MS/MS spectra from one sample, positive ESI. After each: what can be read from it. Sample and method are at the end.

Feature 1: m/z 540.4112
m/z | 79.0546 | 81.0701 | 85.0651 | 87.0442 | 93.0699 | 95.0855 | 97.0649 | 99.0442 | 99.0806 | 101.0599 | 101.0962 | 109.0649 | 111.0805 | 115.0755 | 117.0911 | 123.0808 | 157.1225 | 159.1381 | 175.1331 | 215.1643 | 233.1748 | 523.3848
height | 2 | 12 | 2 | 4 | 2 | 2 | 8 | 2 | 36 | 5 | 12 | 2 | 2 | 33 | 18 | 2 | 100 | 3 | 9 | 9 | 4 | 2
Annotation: Ion C27H58NO9+, likely [M+NH4]+ of C27H54O9; structure open. Class: Organooxygen compounds. RT 602 s.
Structure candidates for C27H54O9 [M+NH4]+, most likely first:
  0.20 C=CCOCC(C)OCC(C)OCC(C)OCC(C)OCC(C)OCC(C)OCC(C)OCC(C)O (in silico)
  0.80 not listed
Assigned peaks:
  81.0701 = C6H9+
  97.0649 = C6H9O+
  99.0806 = C6H11O+
  101.0599 = C5H9O2+
  101.0962 = C6H13O+
  115.0755 = C6H11O2+
  117.0911 = C6H13O2+
  157.1225 = C9H17O2+
  175.1331 = C9H19O3+
  215.1643 = C12H23O3+

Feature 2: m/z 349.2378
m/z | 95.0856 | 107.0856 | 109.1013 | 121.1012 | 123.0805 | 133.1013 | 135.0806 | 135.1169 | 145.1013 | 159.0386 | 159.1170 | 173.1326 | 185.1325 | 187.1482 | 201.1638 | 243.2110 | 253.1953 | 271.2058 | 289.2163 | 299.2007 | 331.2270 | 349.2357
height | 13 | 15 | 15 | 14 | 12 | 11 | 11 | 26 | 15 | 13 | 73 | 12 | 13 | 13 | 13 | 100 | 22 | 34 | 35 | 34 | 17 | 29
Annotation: Ion C21H33O4+, likely [M+H]+ of C21H32O4; structure open. RT 603 s.
Assigned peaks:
  95.0856 = C7H11+
  107.0856 = C8H11+
  109.1013 = C8H13+
  135.1169 = C10H15+
  145.1013 = C11H13+
  159.1170 = C12H15+ loss of C9H18O4
  173.1326 = C13H17+ loss of C8H16O4
  185.1325 = C14H17+ loss of C7H16O4
  187.1482 = C14H19+ loss of C7H14O4
  201.1638 = C15H21+ loss of C6H12O4
  243.2110 = C18H27+ loss of C3H6O4
  253.1953 = C19H25+ loss of C2H8O4
  271.2058 = C19H27O+ loss of C2H6O3
  289.2163 = C19H29O2+ loss of C2H4O2
  299.2007 = C20H27O2+ loss of CH6O2
  331.2270 = C21H31O3+ loss of H2O
  349.2357 = C21H33O4+ precursor

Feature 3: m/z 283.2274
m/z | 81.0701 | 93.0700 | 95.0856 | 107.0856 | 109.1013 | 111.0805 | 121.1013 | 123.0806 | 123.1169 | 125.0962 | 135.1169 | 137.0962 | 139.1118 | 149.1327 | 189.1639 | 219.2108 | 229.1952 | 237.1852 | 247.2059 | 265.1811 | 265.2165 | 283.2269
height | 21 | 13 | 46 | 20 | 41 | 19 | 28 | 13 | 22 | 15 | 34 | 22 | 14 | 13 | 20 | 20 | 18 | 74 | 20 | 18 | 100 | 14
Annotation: Level 3: related to FA 18:2;O, with -CH2 (-14.0157 Da). So [M+H]+ of C17H30O3. Treat the relationship as a lead only. RT 605 s.
Assigned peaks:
  81.0701 = C6H9+
  93.0700 = C7H9+ loss of C10H22O3
  95.0856 = C7H11+ loss of C10H20O3
  107.0856 = C8H11+ loss of C9H20O3
  109.1013 = C8H13+ loss of C9H18O3
  111.0805 = C7H11O+ loss of C10H20O2
  123.1169 = C9H15+ loss of C8H16O3
  125.0962 = C8H13O+ loss of C9H18O2
  135.1169 = C10H15+ loss of C7H16O3
  137.0962 = C9H13O+ loss of C8H18O2
  139.1118 = C9H15O+ loss of C8H16O2
  149.1327 = C11H17+ loss of C6H14O3
  219.2108 = C16H27+ loss of CH2O2 + H2O
  229.1952 = C17H25+ loss of 3 H2O
  247.2059 = C17H27O+ loss of 2 H2O
  265.2165 = C17H29O2+ loss of H2O
  283.2269 = C17H31O3+ precursor

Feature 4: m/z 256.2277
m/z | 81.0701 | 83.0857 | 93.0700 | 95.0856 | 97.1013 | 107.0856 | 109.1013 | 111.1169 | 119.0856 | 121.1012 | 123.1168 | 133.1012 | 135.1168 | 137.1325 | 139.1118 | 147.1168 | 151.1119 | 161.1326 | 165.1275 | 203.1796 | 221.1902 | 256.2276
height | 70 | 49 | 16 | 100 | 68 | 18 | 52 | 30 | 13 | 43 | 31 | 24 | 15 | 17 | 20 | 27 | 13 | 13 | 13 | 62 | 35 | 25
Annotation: The ion is C15H30NO2+. RT 610 s.
Assigned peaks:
  81.0701 = C6H9+ loss of C9H21NO2
  83.0857 = C6H11+ loss of C9H19NO2
  93.0700 = C7H9+ loss of C8H21NO2
  95.0856 = C7H11+ loss of C8H19NO2
  97.1013 = C7H13+ loss of C8H17NO2
  107.0856 = C8H11+ loss of C7H19NO2
  109.1013 = C8H13+ loss of C7H17NO2
  111.1169 = C8H15+ loss of C7H15NO2
  119.0856 = C9H11+ loss of C6H19NO2
  123.1168 = C9H15+ loss of C6H15NO2
  135.1168 = C10H15+ loss of C5H15NO2
  137.1325 = C10H17+ loss of C5H13NO2
  139.1118 = C9H15O+ loss of C6H15NO
  161.1326 = C12H17+ loss of C3H13NO2
  203.1796 = C15H23+ loss of 2 H2O + NH3
  221.1902 = C15H25O+ loss of H2O + NH3
  256.2276 = C15H30NO2+ precursor

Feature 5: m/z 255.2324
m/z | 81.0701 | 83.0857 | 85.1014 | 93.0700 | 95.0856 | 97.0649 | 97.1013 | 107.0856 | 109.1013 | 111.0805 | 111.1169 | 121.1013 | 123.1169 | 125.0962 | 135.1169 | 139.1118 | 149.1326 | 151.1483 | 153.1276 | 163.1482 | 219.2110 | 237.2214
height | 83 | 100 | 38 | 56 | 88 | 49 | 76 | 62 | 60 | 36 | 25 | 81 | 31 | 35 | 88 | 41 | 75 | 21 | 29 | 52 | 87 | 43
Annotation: The ion is C16H31O2+. Class: Fatty Acyls. RT 611 s.
Assigned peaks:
  81.0701 = C6H9+ loss of C10H22O2
  83.0857 = C6H11+ loss of C10H20O2
  85.1014 = C6H13+ loss of C10H18O2
  93.0700 = C7H9+ loss of C9H22O2
  95.0856 = C7H11+ loss of C9H20O2
  97.0649 = C6H9O+ loss of C10H22O
  97.1013 = C7H13+ loss of C9H18O2
  107.0856 = C8H11+ loss of C8H20O2
  109.1013 = C8H13+ loss of C8H18O2
  111.0805 = C7H11O+ loss of C9H20O
  111.1169 = C8H15+ loss of C8H16O2
  123.1169 = C9H15+ loss of C7H16O2
  125.0962 = C8H13O+ loss of C8H18O
  135.1169 = C10H15+ loss of C6H16O2
  139.1118 = C9H15O+ loss of C7H16O
  151.1483 = C11H19+ loss of C5H12O2
  153.1276 = C10H17O+ loss of C6H14O
  219.2110 = C16H27+ loss of 2 H2O
  237.2214 = C16H29O+ loss of H2O

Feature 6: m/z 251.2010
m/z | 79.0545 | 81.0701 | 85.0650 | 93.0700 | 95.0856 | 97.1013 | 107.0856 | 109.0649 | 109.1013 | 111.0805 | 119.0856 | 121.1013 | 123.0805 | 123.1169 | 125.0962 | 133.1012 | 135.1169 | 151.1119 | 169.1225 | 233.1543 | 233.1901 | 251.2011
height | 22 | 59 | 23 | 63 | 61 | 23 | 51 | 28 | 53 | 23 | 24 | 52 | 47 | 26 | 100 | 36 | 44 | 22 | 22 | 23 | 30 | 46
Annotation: The ion is C16H27O2+. RT 612 s.
Assigned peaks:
  79.0545 = C6H7+ loss of C10H20O2
  81.0701 = C6H9+ loss of C10H18O2
  85.0650 = C5H9O+ loss of C11H18O
  93.0700 = C7H9+ loss of C9H18O2
  95.0856 = C7H11+ loss of C9H16O2
  97.1013 = C7H13+ loss of C9H14O2
  107.0856 = C8H11+ loss of C8H16O2
  109.0649 = C7H9O+ loss of C9H18O
  109.1013 = C8H13+ loss of C8H14O2
  111.0805 = C7H11O+ loss of C9H16O
  119.0856 = C9H11+ loss of C7H16O2
  123.1169 = C9H15+ loss of C7H12O2
  125.0962 = C8H13O+ loss of C8H14O
  135.1169 = C10H15+ loss of C6H12O2
  151.1119 = C10H15O+ loss of C6H12O
  169.1225 = C10H17O2+ loss of C6H10
  233.1901 = C16H25O+ loss of H2O
  251.2011 = C16H27O2+ precursor

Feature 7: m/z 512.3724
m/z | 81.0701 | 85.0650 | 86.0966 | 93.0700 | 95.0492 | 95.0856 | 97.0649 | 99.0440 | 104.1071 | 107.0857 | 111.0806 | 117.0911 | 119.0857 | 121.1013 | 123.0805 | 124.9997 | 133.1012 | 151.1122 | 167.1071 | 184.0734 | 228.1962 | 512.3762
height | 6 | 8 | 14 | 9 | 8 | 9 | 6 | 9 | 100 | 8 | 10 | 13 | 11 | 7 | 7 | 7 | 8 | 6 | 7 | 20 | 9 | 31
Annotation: The ion is C25H55NO7P+. Class: Glycerophospholipids. RT 613 s.
Assigned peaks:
  81.0701 = C6H9+
  85.0650 = C5H9O+
  86.0966 = C5H12N+
  93.0700 = C7H9+
  95.0492 = C6H7O+
  95.0856 = C7H11+
  97.0649 = C6H9O+
  99.0440 = C5H7O2+
  104.1071 = C5H14NO+
  107.0857 = C8H11+
  111.0806 = C7H11O+
  117.0911 = C6H13O2+
  119.0857 = C9H11+
  124.9997 = C2H6O4P+
  151.1122 = C10H15O+
  167.1071 = C10H15O2+
  184.0734 = C5H15NO4P+
  228.1962 = C13H26NO2+
  512.3762 = C25H55NO7P+ precursor

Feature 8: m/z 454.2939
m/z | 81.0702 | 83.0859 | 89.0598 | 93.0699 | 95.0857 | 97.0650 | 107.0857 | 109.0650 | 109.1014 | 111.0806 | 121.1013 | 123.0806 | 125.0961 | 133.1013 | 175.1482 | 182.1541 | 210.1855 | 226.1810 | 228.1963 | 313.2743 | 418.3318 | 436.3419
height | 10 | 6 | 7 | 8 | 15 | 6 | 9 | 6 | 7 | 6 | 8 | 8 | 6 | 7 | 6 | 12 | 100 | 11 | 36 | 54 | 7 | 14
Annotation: [M+H]+ of LPE 16:0, C21H44NO7P (rule-based lipid annotation). RT 613 s.
Assigned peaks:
  81.0702 = C6H9+
  83.0859 = C6H11+
  89.0598 = C4H9O2+
  93.0699 = C7H9+
  95.0857 = C7H11+
  97.0650 = C6H9O+
  107.0857 = C8H11+
  109.0650 = C7H9O+
  109.1014 = C8H13+
  111.0806 = C7H11O+
  125.0961 = C8H13O+
  175.1482 = C13H19+
  182.1541 = C11H20NO+
  210.1855 = C13H24NO+
  226.1810 = C13H24NO2+
  228.1963 = C13H26NO2+
  313.2743 = C19H37O3+ loss of C2H8NO4P

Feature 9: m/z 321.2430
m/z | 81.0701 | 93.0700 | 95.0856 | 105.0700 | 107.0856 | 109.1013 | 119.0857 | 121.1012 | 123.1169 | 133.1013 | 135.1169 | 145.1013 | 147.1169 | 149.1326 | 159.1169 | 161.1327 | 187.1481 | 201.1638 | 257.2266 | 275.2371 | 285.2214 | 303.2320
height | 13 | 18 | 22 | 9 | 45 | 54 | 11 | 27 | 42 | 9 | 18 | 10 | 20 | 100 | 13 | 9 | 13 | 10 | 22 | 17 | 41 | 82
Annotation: The ion is C20H33O3+. Class: Prenol lipids. RT 615 s.
Assigned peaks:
  81.0701 = C6H9+
  93.0700 = C7H9+
  95.0856 = C7H11+
  105.0700 = C8H9+
  107.0856 = C8H11+
  109.1013 = C8H13+
  119.0857 = C9H11+
  123.1169 = C9H15+ loss of C11H18O3
  135.1169 = C10H15+ loss of C10H18O3
  145.1013 = C11H13+ loss of C9H20O3
  147.1169 = C11H15+ loss of C9H18O3
  149.1326 = C11H17+ loss of C9H16O3
  159.1169 = C12H15+ loss of C8H18O3
  161.1327 = C12H17+ loss of C8H16O3
  187.1481 = C14H19+ loss of C6H14O3
  201.1638 = C15H21+ loss of C5H12O3
  257.2266 = C19H29+ loss of CH2O2 + H2O
  275.2371 = C19H31O+ loss of CH2O2
  285.2214 = C20H29O+ loss of 2 H2O
  303.2320 = C20H31O2+ loss of H2O

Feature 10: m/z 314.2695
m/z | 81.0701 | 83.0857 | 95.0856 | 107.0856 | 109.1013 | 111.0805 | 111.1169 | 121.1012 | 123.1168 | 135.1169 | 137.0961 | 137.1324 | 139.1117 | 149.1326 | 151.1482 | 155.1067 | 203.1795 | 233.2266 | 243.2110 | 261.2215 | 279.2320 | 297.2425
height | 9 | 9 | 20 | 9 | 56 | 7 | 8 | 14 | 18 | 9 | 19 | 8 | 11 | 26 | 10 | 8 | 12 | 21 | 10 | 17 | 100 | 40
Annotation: The ion is C18H36NO3+. RT 617 s.
Assigned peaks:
  81.0701 = C6H9+
  83.0857 = C6H11+
  95.0856 = C7H11+
  107.0856 = C8H11+
  109.1013 = C8H13+
  111.0805 = C7H11O+
  111.1169 = C8H15+
  123.1168 = C9H15+ loss of C9H21NO3
  135.1169 = C10H15+ loss of C8H21NO3
  137.0961 = C9H13O+ loss of C9H23NO2
  137.1324 = C10H17+ loss of C8H19NO3
  139.1117 = C9H15O+ loss of C9H21NO2
  149.1326 = C11H17+ loss of C7H19NO3
  151.1482 = C11H19+ loss of C7H17NO3
  155.1067 = C9H15O2+ loss of C9H21NO
  203.1795 = C15H23+ loss of C3H13NO3
  233.2266 = C17H29+ loss of CH7NO3
  243.2110 = C18H27+ loss of H9NO3
  261.2215 = C18H29O+ loss of 2 H2O + NH3
  279.2320 = C18H31O2+ loss of H2O + NH3
  297.2425 = C18H33O3+ loss of NH3

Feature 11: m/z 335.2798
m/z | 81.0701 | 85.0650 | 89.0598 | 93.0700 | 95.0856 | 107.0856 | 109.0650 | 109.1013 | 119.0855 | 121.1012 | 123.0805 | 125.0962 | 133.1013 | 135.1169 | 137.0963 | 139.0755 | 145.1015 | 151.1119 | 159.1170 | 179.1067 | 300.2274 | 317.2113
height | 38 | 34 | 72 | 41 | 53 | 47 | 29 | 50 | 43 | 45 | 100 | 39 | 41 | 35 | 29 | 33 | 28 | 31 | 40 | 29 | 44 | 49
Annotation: Ion C18H39O5+, likely [M+H]+ of C18H38O5; structure open. Class: Organooxygen compounds. RT 620 s.
Structure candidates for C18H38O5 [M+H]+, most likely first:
  0.28 2-[2-[2-(2-decoxyethoxy)ethoxy]ethoxy]ethanol, CCCCCCCCCCOCCOCCOCCOCCO
  0.72 not listed
Assigned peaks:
  81.0701 = C6H9+
  85.0650 = C5H9O+
  93.0700 = C7H9+
  95.0856 = C7H11+
  107.0856 = C8H11+
  109.0650 = C7H9O+
  109.1013 = C8H13+
  119.0855 = C9H11+
  125.0962 = C8H13O+
  135.1169 = C10H15+
  137.0963 = C9H13O+ loss of C9H26O4
  139.0755 = C8H11O2+ loss of C10H28O3
  145.1015 = C11H13+ loss of C7H26O5
  151.1119 = C10H15O+ loss of C8H24O4
  159.1170 = C12H15+ loss of C6H24O5

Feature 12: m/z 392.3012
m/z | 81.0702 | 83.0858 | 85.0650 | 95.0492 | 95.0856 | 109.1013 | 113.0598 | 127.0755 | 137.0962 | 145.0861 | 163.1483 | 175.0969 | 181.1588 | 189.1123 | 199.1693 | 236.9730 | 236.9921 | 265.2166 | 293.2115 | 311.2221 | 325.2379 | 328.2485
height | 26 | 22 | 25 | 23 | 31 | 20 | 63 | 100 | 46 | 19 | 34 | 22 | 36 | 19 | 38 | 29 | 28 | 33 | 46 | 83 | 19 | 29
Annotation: The ion is C20H42NO6+. RT 621 s.
Assigned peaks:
  81.0702 = C6H9+
  83.0858 = C6H11+
  85.0650 = C5H9O+
  95.0492 = C6H7O+
  95.0856 = C7H11+
  109.1013 = C8H13+
  113.0598 = C6H9O2+
  127.0755 = C7H11O2+
  137.0962 = C9H13O+
  145.0861 = C7H13O3+
  163.1483 = C12H19+
  175.0969 = C8H15O4+
  181.1588 = C12H21O+
  189.1123 = C9H17O4+
  199.1693 = C12H23O2+ loss of C8H19NO4
  265.2166 = C17H29O2+ loss of C3H13NO4
  293.2115 = C18H29O3+ loss of C2H13NO3
  311.2221 = C18H31O4+ loss of C2H11NO2
  325.2379 = C19H33O4+ loss of CH9NO2
  328.2485 = C18H34NO4+ loss of C2H8O2

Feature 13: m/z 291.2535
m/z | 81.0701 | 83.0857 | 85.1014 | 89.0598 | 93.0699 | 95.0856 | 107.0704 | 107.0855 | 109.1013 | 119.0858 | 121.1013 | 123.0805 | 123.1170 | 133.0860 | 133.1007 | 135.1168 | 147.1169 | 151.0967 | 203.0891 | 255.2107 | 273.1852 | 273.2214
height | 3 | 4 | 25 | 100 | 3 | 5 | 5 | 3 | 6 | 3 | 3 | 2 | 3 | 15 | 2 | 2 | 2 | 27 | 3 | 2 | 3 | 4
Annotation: Ion C16H35O4+, likely [M+H]+ of C16H34O4; structure open. Class: Organooxygen compounds. RT 622 s.
Structure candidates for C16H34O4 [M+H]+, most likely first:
  0.30 2-[2-(2-decoxyethoxy)ethoxy]ethanol, CCCCCCCCCCOCCOCCOCCO
  0.16 2-[2-[2-(8-methylnonoxy)ethoxy]ethoxy]ethanol, CC(C)CCCCCCCOCCOCCOCCO
  0.06 2-[2-[2-(7-methylnonoxy)ethoxy]ethoxy]ethanol, CCC(C)CCCCCCOCCOCCOCCO
  0.06 2-[2-[2-(3-methylnonoxy)ethoxy]ethoxy]ethanol, CCCCCCC(C)CCOCCOCCOCCO
  0.42 not listed
Assigned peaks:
  83.0857 = C6H11+
  85.1014 = C6H13+
  95.0856 = C7H11+ loss of C9H24O4
  107.0704 = C4H11O3+ loss of C12H24O
  109.1013 = C8H13+ loss of C8H22O4
  151.0967 = C6H15O4+ loss of C10H20

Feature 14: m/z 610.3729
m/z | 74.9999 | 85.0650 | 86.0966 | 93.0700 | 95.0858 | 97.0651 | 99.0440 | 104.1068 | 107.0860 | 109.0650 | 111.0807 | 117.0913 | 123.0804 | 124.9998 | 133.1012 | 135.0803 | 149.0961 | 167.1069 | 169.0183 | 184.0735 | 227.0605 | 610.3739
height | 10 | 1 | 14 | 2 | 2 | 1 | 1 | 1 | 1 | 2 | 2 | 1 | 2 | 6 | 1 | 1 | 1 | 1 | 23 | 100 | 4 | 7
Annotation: The ion is C29H57NO10P+. Class: Glycerophospholipids. RT 622 s.
Assigned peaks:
  86.0966 = C5H12N+
  124.9998 = C2H6O4P+
  184.0735 = C5H15NO4P+
  610.3739 = C29H57NO10P+ precursor

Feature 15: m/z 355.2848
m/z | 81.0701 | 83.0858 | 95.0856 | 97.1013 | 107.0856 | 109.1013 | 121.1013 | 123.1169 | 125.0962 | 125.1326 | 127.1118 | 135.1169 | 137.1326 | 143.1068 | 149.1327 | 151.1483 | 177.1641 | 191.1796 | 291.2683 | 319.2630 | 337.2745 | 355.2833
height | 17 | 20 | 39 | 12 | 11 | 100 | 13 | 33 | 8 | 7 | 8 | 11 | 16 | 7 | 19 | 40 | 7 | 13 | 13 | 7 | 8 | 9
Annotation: Ion C21H39O4+, likely [M+H]+ of C21H38O4; structure open. RT 624 s.
Assigned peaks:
  81.0701 = C6H9+
  83.0858 = C6H11+
  95.0856 = C7H11+
  97.1013 = C7H13+
  107.0856 = C8H11+
  109.1013 = C8H13+
  123.1169 = C9H15+
  125.0962 = C8H13O+
  125.1326 = C9H17+
  127.1118 = C8H15O+
  135.1169 = C10H15+
  137.1326 = C10H17+
  143.1068 = C8H15O2+
  149.1327 = C11H17+
  151.1483 = C11H19+
  177.1641 = C13H21+ loss of C8H18O4
  191.1796 = C14H23+ loss of C7H16O4
  291.2683 = C20H35O+ loss of CH2O2 + H2O
  319.2630 = C21H35O2+ loss of 2 H2O
  337.2745 = C21H37O3+ loss of H2O
  355.2833 = C21H39O4+ precursor

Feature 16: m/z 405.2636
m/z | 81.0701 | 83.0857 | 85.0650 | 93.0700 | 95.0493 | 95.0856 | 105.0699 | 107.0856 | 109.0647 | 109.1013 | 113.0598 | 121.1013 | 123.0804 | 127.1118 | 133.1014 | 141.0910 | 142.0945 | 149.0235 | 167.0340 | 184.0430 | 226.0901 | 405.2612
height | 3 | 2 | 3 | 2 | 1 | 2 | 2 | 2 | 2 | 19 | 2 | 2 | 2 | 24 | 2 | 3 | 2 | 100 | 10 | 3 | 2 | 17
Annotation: Ion C24H37O5+, likely [M+H]+ of C24H36O5; structure open. Class: Benzene and substituted derivatives. RT 628 s.
Structure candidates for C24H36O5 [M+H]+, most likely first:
  0.07 2-O-octanoyl 1-O-octyl benzene-1,2-dicarboxylate, CCCCCCCCOC(=O)c1ccccc1C(=O)OC(=O)CCCCCCC
  0.05 CCCCC(CC)COC(=O)c1ccccc1C(=O)OCC(CC)CCC(C)=O (in silico)
  0.03 CCCCCCCCOC(=O)c1ccccc1C(=O)OCCCCCCCC=O (in silico)
  0.85 not listed
Assigned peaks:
  109.1013 = C8H13+
  127.1118 = C8H15O+
  149.0235 = C8H5O3+
  167.0340 = C8H7O4+
  405.2612 = C24H37O5+ precursor

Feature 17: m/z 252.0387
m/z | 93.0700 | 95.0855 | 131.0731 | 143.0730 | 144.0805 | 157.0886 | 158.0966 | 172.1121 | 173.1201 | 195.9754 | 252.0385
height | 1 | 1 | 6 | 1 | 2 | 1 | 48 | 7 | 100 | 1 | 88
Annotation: The ion is best explained as C12H15BrN+. RT 630 s.
Assigned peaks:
  158.0966 = C11H12N+ loss of CH3Br
  172.1121 = C12H14N+ loss of HBr
  173.1201 = C12H15N+•
  252.0385 = C12H15BrN+ precursor

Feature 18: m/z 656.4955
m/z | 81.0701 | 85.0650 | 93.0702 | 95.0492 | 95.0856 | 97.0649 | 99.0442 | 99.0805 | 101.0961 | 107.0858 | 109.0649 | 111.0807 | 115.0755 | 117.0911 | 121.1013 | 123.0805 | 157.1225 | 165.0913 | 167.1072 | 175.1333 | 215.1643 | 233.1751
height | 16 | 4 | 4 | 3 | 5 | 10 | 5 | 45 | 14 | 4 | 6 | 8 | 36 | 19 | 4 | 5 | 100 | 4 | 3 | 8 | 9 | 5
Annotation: Ion C33H70NO11+, likely [M+NH4]+ of C33H66O11; structure open. RT 631 s.
Structure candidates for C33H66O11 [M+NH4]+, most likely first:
  0.07 C=CCOCC(C)OCC(C)OCC(C)OCC(C)OCC(C)OCC(C)OCC(C)OCC(C)OCC(C)OCC(C)O (in silico)
  0.04 C=CCOC(C)COC(C)COC(C)COC(C)COC(C)COC(C)COC(C)COC(C)COC(C)COC(C)CO (in silico)
  0.89 not listed
Assigned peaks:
  81.0701 = C6H9+
  93.0702 = C7H9+
  95.0856 = C7H11+
  97.0649 = C6H9O+
  99.0442 = C5H7O2+
  99.0805 = C6H11O+
  101.0961 = C6H13O+
  107.0858 = C8H11+
  109.0649 = C7H9O+
  111.0807 = C7H11O+
  115.0755 = C6H11O2+
  117.0911 = C6H13O2+
  157.1225 = C9H17O2+
  165.0913 = C10H13O2+
  175.1333 = C9H19O3+
  215.1643 = C12H23O3+
  233.1751 = C12H25O4+

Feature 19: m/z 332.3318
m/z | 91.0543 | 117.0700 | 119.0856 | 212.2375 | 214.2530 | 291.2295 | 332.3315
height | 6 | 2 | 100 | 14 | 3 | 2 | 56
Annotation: The ion is C23H42N+. Class: Benzene and substituted derivatives. RT 631 s.
Assigned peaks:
  91.0543 = C7H7+
  119.0856 = C9H11+
  212.2375 = C14H30N+ loss of C9H12
  332.3315 = C23H42N+ precursor

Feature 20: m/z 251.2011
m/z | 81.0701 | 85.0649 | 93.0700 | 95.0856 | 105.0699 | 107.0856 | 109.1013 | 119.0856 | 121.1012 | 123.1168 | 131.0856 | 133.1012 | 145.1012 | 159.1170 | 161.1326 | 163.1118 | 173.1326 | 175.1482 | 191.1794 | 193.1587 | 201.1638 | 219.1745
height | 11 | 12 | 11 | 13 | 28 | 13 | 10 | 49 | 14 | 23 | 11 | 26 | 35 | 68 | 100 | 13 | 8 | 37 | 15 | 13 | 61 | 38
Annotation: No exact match. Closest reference: 5-hydroxyculmorin, CC1(C)C(O)CCC2(C)C3C(O)CC2(C)C(O)C31 ([M+H-H2O]+ 237.1849), shifted by +14.0157 (+CH2). That gives C16H27O2+. Suggests one more CH2 (methylated form or homolog). The link is tentative. RT 632 s.
Assigned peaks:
  81.0701 = C6H9+ loss of C10H18O2
  85.0649 = C5H9O+ loss of C11H18O
  93.0700 = C7H9+ loss of C9H18O2
  95.0856 = C7H11+ loss of C9H16O2
  105.0699 = C8H9+ loss of C8H18O2
  107.0856 = C8H11+ loss of C8H16O2
  109.1013 = C8H13+ loss of C8H14O2
  119.0856 = C9H11+ loss of C7H16O2
  123.1168 = C9H15+ loss of C7H12O2
  131.0856 = C10H11+ loss of C6H16O2
  161.1326 = C12H17+ loss of C4H10O2
  163.1118 = C11H15O+ loss of C5H12O
  173.1326 = C13H17+ loss of C3H10O2
  175.1482 = C13H19+ loss of C3H8O2
  191.1794 = C14H23+ loss of C2H4O2
  201.1638 = C15H21+ loss of CH6O2
  219.1745 = C15H23O+ loss of CH4O

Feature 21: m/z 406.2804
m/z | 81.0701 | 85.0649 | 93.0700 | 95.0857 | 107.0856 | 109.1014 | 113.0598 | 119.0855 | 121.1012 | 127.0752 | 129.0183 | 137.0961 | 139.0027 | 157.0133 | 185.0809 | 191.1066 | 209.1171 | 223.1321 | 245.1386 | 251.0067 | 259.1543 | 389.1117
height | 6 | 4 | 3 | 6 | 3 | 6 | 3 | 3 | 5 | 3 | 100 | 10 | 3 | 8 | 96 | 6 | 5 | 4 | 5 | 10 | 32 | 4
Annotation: Ion C20H40NO7+, likely [M+NH4]+ of C20H36O7; structure open. RT 633 s.
Assigned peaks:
  81.0701 = C6H9+
  85.0649 = C5H9O+
  95.0857 = C7H11+
  109.1014 = C8H13+
  129.0183 = C5H5O4+
  137.0961 = C9H13O+
  157.0133 = C6H5O5+
  185.0809 = C9H13O4+
  191.1066 = C12H15O2+
  209.1171 = C12H17O3+ loss of C8H23NO4
  245.1386 = C12H21O5+ loss of C8H19NO2
  259.1543 = C13H23O5+ loss of C7H17NO2

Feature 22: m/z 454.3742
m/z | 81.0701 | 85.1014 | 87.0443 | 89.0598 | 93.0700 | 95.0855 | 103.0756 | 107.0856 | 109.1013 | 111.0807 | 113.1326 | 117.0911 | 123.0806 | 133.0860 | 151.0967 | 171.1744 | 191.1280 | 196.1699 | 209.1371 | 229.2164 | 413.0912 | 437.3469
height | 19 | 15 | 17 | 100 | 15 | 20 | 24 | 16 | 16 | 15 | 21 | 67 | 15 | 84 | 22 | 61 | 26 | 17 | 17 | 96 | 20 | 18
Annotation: Ion C23H52NO7+, likely [M+NH4]+ of C23H48O7; structure open. Class: Organooxygen compounds. RT 633 s.
Structure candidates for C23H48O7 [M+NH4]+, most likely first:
  0.19 CCCCCCCCOCC(C)OCC(C)OCC(C)OCCOCCOCCO (in silico)
  0.81 not listed
Assigned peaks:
  81.0701 = C6H9+
  85.1014 = C6H13+
  87.0443 = C4H7O2+
  89.0598 = C4H9O2+
  93.0700 = C7H9+
  95.0855 = C7H11+
  103.0756 = C5H11O2+
  107.0856 = C8H11+
  109.1013 = C8H13+
  111.0807 = C7H11O+
  113.1326 = C8H17+
  117.0911 = C6H13O2+
  151.0967 = C6H15O4+
  171.1744 = C11H23O+
  191.1280 = C9H19O4+
  196.1699 = C12H22NO+
  229.2164 = C14H29O2+
  437.3469 = C23H49O7+ loss of NH3

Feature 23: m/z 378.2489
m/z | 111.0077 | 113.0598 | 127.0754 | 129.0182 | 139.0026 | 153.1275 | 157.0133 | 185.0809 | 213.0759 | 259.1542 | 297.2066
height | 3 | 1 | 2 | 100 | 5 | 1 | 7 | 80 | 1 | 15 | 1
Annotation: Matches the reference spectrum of Tributyl citrate. Formula C18H32O7, ion [M+NH4]+, structure CCCCOC(=O)CC(O)(CC(=O)OCCCC)C(=O)OCCCC. Compound class: Carboxylic acids and derivatives. RT 634 s.
Assigned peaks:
  111.0077 = C5H3O3+
  129.0182 = C5H5O4+
  157.0133 = C6H5O5+
  185.0809 = C9H13O4+ loss of C9H23NO3
  259.1542 = C13H23O5+ loss of C5H13NO2

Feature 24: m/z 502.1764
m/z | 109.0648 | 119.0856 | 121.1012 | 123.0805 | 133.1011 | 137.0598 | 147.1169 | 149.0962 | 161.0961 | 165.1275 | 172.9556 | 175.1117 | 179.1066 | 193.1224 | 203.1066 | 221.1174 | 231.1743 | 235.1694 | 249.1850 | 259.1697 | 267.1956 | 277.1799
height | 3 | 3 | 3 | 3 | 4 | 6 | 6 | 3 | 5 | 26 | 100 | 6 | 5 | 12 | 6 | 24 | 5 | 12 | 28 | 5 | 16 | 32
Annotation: Ion C24H34Cl2NO6+, likely [M+NH4]+ of C24H30Cl2O6; structure open. Class: Prenol lipids. RT 635 s.
Assigned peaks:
  137.0598 = C8H9O2+
  147.1169 = C11H15+
  161.0961 = C11H13O+
  165.1275 = C11H17O+
  172.9556 = C7H3Cl2O+
  175.1117 = C12H15O+
  179.1066 = C11H15O2+
  193.1224 = C12H17O2+
  203.1066 = C13H15O2+
  221.1174 = C13H17O3+
  231.1743 = C16H23O+
  235.1694 = C15H23O2+
  249.1850 = C16H25O2+
  259.1697 = C17H23O2+
  267.1956 = C16H27O3+
  277.1799 = C17H25O3+

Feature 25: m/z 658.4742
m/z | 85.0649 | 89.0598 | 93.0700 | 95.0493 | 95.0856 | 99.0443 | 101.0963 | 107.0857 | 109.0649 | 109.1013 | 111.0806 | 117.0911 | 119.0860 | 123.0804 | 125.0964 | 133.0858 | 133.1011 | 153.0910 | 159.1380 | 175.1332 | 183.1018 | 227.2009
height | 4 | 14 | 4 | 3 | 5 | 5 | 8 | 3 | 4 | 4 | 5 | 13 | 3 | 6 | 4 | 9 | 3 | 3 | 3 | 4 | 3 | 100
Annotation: Ion C32H68NO12+, likely [M+NH4]+ of C32H64O12; structure open. RT 636 s.
Structure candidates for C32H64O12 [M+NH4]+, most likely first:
  0.32 CCCCCCCCCCCC(=O)OCCOCCOCCOCCOCCOCCOCCOCCOCCOCCO
  0.68 not listed
Assigned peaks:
  85.0649 = C5H9O+
  89.0598 = C4H9O2+
  93.0700 = C7H9+
  95.0856 = C7H11+
  99.0443 = C5H7O2+
  101.0963 = C6H13O+
  111.0806 = C7H11O+
  117.0911 = C6H13O2+
  227.2009 = C14H27O2+

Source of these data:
Source given for the study: environmental samples
Mass spectrometer: Q Exactive
Preparation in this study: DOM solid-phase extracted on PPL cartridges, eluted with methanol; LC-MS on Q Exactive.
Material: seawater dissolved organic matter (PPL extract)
Setting: water depth 900 m
Extract: PPL solid-phase extraction, methanol
Data set: DOM - Patagonia Fjord
Tags: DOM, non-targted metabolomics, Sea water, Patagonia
